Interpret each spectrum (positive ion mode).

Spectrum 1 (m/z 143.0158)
53.039   4 "C4H5+"; 55.054   5 "C4H7+"; 79.018   5 "C5H3O+"; 81.033   9 "C5H5O+"; 84.959   4; 85.010   6 "C4H5S+"; 87.026   74 "C4H7S+"; 97.011   3 "C5H5S+"; 97.028   3 "C5H5O2+"; 97.065   4; 115.021   57 "C5H7OS+"; 120.023   15; 125.023   7; 143.016   100 "precursor"
Best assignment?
The ion is C6H7O2S+. Estimated probability 0.93. Elutes at 2.6 min.

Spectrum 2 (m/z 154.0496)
67.054   3; 72.937   13; 81.033   4; 90.948   5; 109.028   13 "C6H5O2+"; 112.039   21 "C5H6NO2+"; 113.963   32; 127.039   7 "C6H7O3+"; 131.974   18; 137.023   12 "C7H5O3+"; 140.034   100 "C6H6NO3+"; 141.037   5; 154.049   18 "precursor"
Best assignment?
Likely formula C7H7NO3 ([M+H]+, ion C7H8NO3+). Estimated probability 0.96. Elutes at 1.4 min.
Structure candidates for C7H7NO3 [M+H]+, most likely first: methyl 3-hydroxypyridine-2-carboxylate, COC(=O)c1ncccc1O 0.09; methyl 5-hydroxypyridine-2-carboxylate, COC(=O)c1ccc(O)cn1 0.06; methyl 4-methylidene-5-oxo-1H-pyrrole-2-carboxylate, C=C1C=C(C(=O)OC)NC1=O 0.03; other 0.82

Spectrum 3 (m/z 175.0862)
83.085   3; 86.096   14; 106.992   4; 125.002   15; 128.107   9; 130.065   100 "C9H8N+"; 131.068   5; 132.102   4; 148.075   5 "C9H10NO+"; 158.002   4; 158.060   7 "C10H8NO+"; 160.051   3; 175.087   7 "precursor"
What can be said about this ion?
Likely formula C10H10N2O ([M+H]+, ion C10H11N2O+). Estimated probability 0.95. Elutes at 2.4 min.
Structure candidates for C10H10N2O [M+H]+, most likely first: indole-3-acetamide, NC(=O)Cc1c[nH]c2ccccc12 0.30; N-(1H-indol-3-ylmethyl)formamide, O=CNCc1c[nH]c2ccccc12 0.09; other 0.61

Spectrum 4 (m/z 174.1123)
57.070   8 "C4H9+"; 67.054   38 "C5H7+"; 81.070   7 "C6H9+"; 83.085   9 "C6H11+"; 86.096   100 "C5H12N+"; 109.101   57; 110.104   12; 119.085   6; 128.107   63 "C7H14NO+"; 130.065   71; 132.102   22 "C6H14NO2+"; 147.080   6; 150.014   6; 160.051   6
Best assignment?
Likely formula C8H15NO3 ([M+H]+, ion C8H16NO3+). Estimated probability 0.95. Elutes at 2.3 min.
Structure candidates for C8H15NO3 [M+H]+, most likely first: N-acetyl-l-leucine, CC(=O)NC(CC(C)C)C(=O)O 0.07; N-Acetyl-allo-isoleucine, CCC(C)C(NC(C)=O)C(=O)O 0.07; N-acetyl-d-norleucine, CCCCC(NC(C)=O)C(=O)O 0.04; other 0.82

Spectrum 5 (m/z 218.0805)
95.049   94 "C6H7O+"; 111.044   17 "C6H7O2+"; 121.101   18; 128.950   14; 144.081   40 "C10H10N+"; 172.075   94 "C11H10NO+"; 176.070   33 "C10H10NO2+"; 176.971   66; 188.070   16 "C11H10NO2+"; 190.086   41 "C11H12NO2+"; 194.943   16; 194.982   38; 200.070   100 "C12H10NO2+"; 218.080   53 "precursor"
What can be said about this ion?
The ion is C12H12NO3+. Estimated probability 0.99. Elutes at 2.7 min.
Structure candidates for C12H13NO4 [M+H-H2O]+, most likely first: O=Cc1ccc(CO)n1Cc1ccc(CO)o1 0.30; other 0.70

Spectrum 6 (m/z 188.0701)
57.070   20; 58.073   10; 81.070   10; 85.028   8 "C4H5O2+"; 102.055   8; 102.091   8; 103.094   9; 118.065   15 "C8H8N+"; 127.021   9; 144.081   18 "C10H10N+"; 146.060   100 "C9H8NO+"; 165.982   13; 170.060   10 "C11H8NO+"; 188.070   57 "precursor"
Which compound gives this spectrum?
The ion is C11H10NO2+. Estimated probability 1.00. Elutes at 0.8 min.

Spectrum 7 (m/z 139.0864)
83.049   6 "C5H7O+"; 93.070   4; 96.044   6 "C5H6NO+"; 97.065   5 "C6H9O+"; 109.052   4; 109.076   19 "C6H9N2+"; 110.060   4 "C6H8NO+"; 111.044   6; 115.970   4; 116.966   38; 120.044   5; 121.028   4; 121.076   51 "C7H9N2+"; 139.086   100 "precursor"
Annotation?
The ion is C7H11N2O+. Estimated probability 0.95. Elutes at 0.7 min.

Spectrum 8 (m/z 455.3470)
58.065   9 "C3H8N+"; 84.081   5 "C5H10N+"; 116.107   100 "C6H14NO+"; 123.116   14 "C9H15+"; 140.143   12 "C9H18N+"; 413.264   16; 414.270   7; 455.347   47 "precursor"
Which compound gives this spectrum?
Likely formula C25H46N2O5 ([M+H]+, ion C25H47N2O5+). Estimated probability 0.99. Elutes at 2.6 min.

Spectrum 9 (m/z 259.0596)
58.065   1; 73.028   2 "C3H5O2+"; 76.076   2; 116.107   6; 123.116   1; 175.075   1 "C11H11O2+"; 203.070   4 "C12H11O3+"; 213.090   2; 217.049   1 "C12H9O4+"; 219.062   1; 231.065   12 "C13H11O4+"; 241.049   1 "C14H9O4+"; 241.085   1; 259.059   100 "precursor"
Which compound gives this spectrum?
The ion is C14H11O5+. Estimated probability 0.93. Elutes at 0.6 min.

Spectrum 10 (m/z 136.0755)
53.039   9 "C4H5+"; 79.054   15 "C6H7+"; 81.070   7 "C6H9+"; 91.054   100 "C7H7+"; 92.057   5; 93.070   5 "C7H9+"; 107.049   11 "C7H7O+"; 107.085   6; 108.044   8 "C6H6NO+"; 109.028   51; 109.065   7 "C7H9O+"; 119.049   9 "C8H7O+"; 127.039   36; 136.075   46 "precursor"
Identity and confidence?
The ion is C8H10NO+. Estimated probability 1.00. Elutes at 1.5 min.

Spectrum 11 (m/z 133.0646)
55.018   1 "C3H3O+"; 79.054   3 "C6H7+"; 86.096   3; 91.054   3 "C7H7+"; 103.054   1 "C8H7+"; 105.070   33 "C8H9+"; 106.065   2; 106.073   2; 115.054   1 "C9H7+"; 133.065   100 "precursor"
Which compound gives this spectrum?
The ion is C9H9O+. Estimated probability 1.00. Elutes at 2.2 min.

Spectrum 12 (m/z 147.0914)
91.054   2 "C7H7+"; 103.054   1 "C8H7+"; 105.070   1 "C8H9+"; 118.065   2 "C8H8N+"; 119.049   1; 119.068   1; 119.085   1; 123.964   1; 124.015   1; 132.068   1 "C8H8N2+•"; 147.091   100 "precursor"
Annotation?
The ion is C9H11N2+. Estimated probability 1.00. Elutes at 0.9 min.
Structure candidates for C9H10N2 [M+H]+, most likely first: Dimethylbenzimidazole, Cc1cc2nc[nH]c2cc1C 0.34; other 0.66

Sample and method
Mass spectrometer: Q Exactive
Run type: blank
Method: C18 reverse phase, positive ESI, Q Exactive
Dataset: Chemical and Genetic Fungal Diversity
